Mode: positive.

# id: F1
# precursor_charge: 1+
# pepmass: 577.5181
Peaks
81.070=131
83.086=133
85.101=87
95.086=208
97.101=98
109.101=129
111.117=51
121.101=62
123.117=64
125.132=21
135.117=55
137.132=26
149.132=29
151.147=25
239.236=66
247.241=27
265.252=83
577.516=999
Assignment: Ion formula C37H69O4+; adduct and structure open. Likely class: Glycerolipids. Confidence 1.00. Observed at 20.1 min. CE 25.
Fragment ions: 577.516 C37H69O4+ (precursor); 239.236 C16H31O+; 151.147 C11H19+; 149.132 C11H17+; 137.132 C10H17+; 135.117 C10H15+; 125.132 C9H17+; 123.117 C9H15+; 121.101 C9H13+; 111.117 C8H15+; 109.101 C8H13+; 97.101 C7H13+; 95.086 C7H11+; 85.101 C6H13+; 83.086 C6H11+; 81.070 C6H9+

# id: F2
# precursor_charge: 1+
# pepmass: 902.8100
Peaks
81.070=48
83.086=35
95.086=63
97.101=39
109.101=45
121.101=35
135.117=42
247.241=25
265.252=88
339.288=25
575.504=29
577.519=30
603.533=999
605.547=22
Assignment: Unknown. Observed at 20.1 min. CE 25.

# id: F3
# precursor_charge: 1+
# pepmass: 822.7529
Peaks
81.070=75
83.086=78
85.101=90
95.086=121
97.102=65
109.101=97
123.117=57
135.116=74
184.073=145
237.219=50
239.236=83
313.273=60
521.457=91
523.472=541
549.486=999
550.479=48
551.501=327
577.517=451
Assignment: Lipid: TG 48:1 (C51H96O6, [M+NH4]+). Only the total of carbons and double bonds is known. Observed at 20.1 min. CE 25.
Fragment ions: 523.472 C33H63O4+; 521.457 C33H61O4+; 313.273 C19H37O3+; 135.116 C10H15+; 123.117 C9H15+; 109.101 C8H13+; 97.102 C7H13+; 95.086 C7H11+; 85.101 C6H13+; 83.086 C6H11+; 81.070 C6H9+

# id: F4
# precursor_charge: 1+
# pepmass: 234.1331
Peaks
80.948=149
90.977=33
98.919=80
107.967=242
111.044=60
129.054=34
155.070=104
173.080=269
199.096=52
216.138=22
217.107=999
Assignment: Ion formula C10H20NO5+; adduct and structure open. Confidence 1.00. Observed at 20.1 min. CE 25.
Fragment ions: 217.107 C10H17O5+; 199.096 C10H15O4+; 173.080 C8H13O4+; 155.070 C8H11O3+; 111.044 C6H7O2+

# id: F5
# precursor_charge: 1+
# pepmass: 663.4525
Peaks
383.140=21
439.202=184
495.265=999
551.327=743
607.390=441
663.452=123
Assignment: Tris(2,4-di-tert-butylphenyl)phosphate, C42H63O4P, [M+H]+, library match (level 2). SMILES CC(C)(C)c1ccc(OP(=O)(Oc2ccc(C(C)(C)C)cc2C(C)(C)C)Oc2ccc(C(C)(C)C)cc2C(C)(C)C)c(C(C)(C)C)c1. Observed at 20.2 min. CE 25.
Fragment ions: 663.452 C42H64O4P+ (precursor); 607.390 C38H56O4P+; 495.265 C30H40O4P+; 383.140 C22H24O4P+

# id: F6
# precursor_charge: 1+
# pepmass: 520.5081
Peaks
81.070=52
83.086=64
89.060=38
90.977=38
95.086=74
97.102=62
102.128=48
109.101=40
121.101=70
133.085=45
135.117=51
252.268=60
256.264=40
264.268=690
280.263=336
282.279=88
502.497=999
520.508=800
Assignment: Cer 18:1;O2/16:0, C34H67NO3, [M+H-H2O]+; ceramide by its class-specific fragments. Double-bond positions are not determined. Observed at 20.2 min. CE 25.
Fragment ions: 520.508 C34H66NO2+ (precursor); 502.497 C34H64NO+; 282.279 C18H36NO+; 264.268 C18H34N+; 135.117 C10H15+; 121.101 C9H13+; 102.128 C6H16N+; 97.102 C7H13+; 95.086 C7H11+; 83.086 C6H11+; 81.070 C6H9+

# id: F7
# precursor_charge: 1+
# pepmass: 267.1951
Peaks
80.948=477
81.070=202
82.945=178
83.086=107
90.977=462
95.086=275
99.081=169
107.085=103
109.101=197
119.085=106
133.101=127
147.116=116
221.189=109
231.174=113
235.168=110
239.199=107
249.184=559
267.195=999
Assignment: Ion formula C16H27O3+; adduct and structure open. Confidence 0.95. Observed at 20.2 min. CE 25.
Fragment ions: 267.195 C16H27O3+ (precursor); 249.184 C16H25O2+; 231.174 C16H23O+; 147.116 C11H15+; 133.101 C10H13+; 119.085 C9H11+; 109.101 C8H13+; 107.085 C8H11+; 99.081 C6H11O+; 95.086 C7H11+; 83.086 C6H11+; 81.070 C6H9+

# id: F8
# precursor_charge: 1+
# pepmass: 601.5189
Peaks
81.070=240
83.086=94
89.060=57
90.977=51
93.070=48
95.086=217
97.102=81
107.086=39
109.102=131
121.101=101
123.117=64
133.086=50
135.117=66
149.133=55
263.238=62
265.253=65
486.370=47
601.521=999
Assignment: C39H69O4+; most likely C39H70O5 as [M+H-H2O]+. No structure assigned. Likely class: Glycerolipids. Confidence 0.91. Observed at 20.2 min. CE 25.
Fragment ions: 601.521 C39H69O4+ (precursor); 265.253 C18H33O+; 263.238 C18H31O+; 149.133 C11H17+; 135.117 C10H15+; 123.117 C9H15+; 121.101 C9H13+; 109.102 C8H13+; 107.086 C8H11+; 97.102 C7H13+; 95.086 C7H11+; 93.070 C7H9+; 83.086 C6H11+; 81.070 C6H9+

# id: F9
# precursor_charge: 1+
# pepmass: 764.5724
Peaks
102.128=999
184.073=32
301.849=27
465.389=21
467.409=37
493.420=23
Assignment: No annotation. Observed at 20.2 min. CE 25.

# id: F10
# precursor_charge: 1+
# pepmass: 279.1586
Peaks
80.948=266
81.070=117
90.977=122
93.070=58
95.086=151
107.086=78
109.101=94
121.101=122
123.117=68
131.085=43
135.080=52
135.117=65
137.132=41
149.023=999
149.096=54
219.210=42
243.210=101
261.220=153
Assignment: C16H23O4+; most likely C16H22O4 as [M+H]+. No structure assigned. Likely class: Benzene and substituted derivatives. Confidence 1.00. Observed at 20.2 min. CE 25.
Candidates for C16H22O4 [M+H]+, with the chance of each: Dibutyl phthalate, CCCCOC(=O)c1ccccc1C(=O)OCCCC, p=0.30; Dibutyl terephthalate, CCCCOC(=O)c1ccc(C(=O)OCCCC)cc1, p=0.06; Diisobutyl phthalate, CC(C)COC(=O)c1ccccc1C(=O)OCC(C)C, p=0.04; ditert-butyl benzene-1,4-dicarboxylate, CC(C)(C)OC(=O)c1ccc(C(=O)OC(C)(C)C)cc1, p=0.03; none of these, p=0.57
Fragment ions: 149.096 C10H13O+; 149.023 C8H5O3+; 137.132 C10H17+; 135.117 C10H15+; 135.080 C9H11O+; 131.085 C10H11+; 123.117 C9H15+; 121.101 C9H13+; 109.101 C8H13+; 107.086 C8H11+; 95.086 C7H11+; 93.070 C7H9+; 81.070 C6H9+

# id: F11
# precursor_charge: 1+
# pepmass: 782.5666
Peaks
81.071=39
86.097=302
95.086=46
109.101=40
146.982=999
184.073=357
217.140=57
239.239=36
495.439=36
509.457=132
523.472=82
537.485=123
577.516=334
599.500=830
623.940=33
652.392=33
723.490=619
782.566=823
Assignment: Lipid PC 34:1 (C42H82NO8P, [M+Na]+); chains and positions are not fixed. Confidence 0.94. Observed at 20.2 min. CE 25.
Fragment ions: 782.566 C42H82NNaO8P+ (precursor); 599.500 C37H68NaO4+; 577.516 C35H70NaO4+; 537.485 C32H66NaO4+; 523.472 C33H63O4+; 509.457 C32H61O4+; 146.982 C2H5NaO4P+; 109.101 C8H13+; 95.086 C7H11+; 86.097 C5H12N+

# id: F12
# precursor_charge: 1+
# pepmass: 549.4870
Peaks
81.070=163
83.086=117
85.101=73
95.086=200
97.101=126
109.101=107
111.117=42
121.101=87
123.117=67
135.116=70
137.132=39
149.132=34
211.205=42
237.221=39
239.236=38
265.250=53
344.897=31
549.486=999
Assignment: Ion formula C35H65O4+; adduct and structure open. Likely class: Glycerolipids. Confidence 1.00. Observed at 20.2 min. CE 25.
Fragment ions: 549.486 C35H65O4+ (precursor); 239.236 C16H31O+; 237.221 C16H29O+; 211.205 C14H27O+; 149.132 C11H17+; 137.132 C10H17+; 135.116 C10H15+; 123.117 C9H15+; 121.101 C9H13+; 111.117 C8H15+; 109.101 C8H13+; 97.101 C7H13+; 95.086 C7H11+; 85.101 C6H13+; 83.086 C6H11+; 81.070 C6H9+

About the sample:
Organism: Homo sapiens
Mass spectrometer: ABI Sciex 6600 TripleTOF
Material: Cultured cells
Genotype: wild type
Strain: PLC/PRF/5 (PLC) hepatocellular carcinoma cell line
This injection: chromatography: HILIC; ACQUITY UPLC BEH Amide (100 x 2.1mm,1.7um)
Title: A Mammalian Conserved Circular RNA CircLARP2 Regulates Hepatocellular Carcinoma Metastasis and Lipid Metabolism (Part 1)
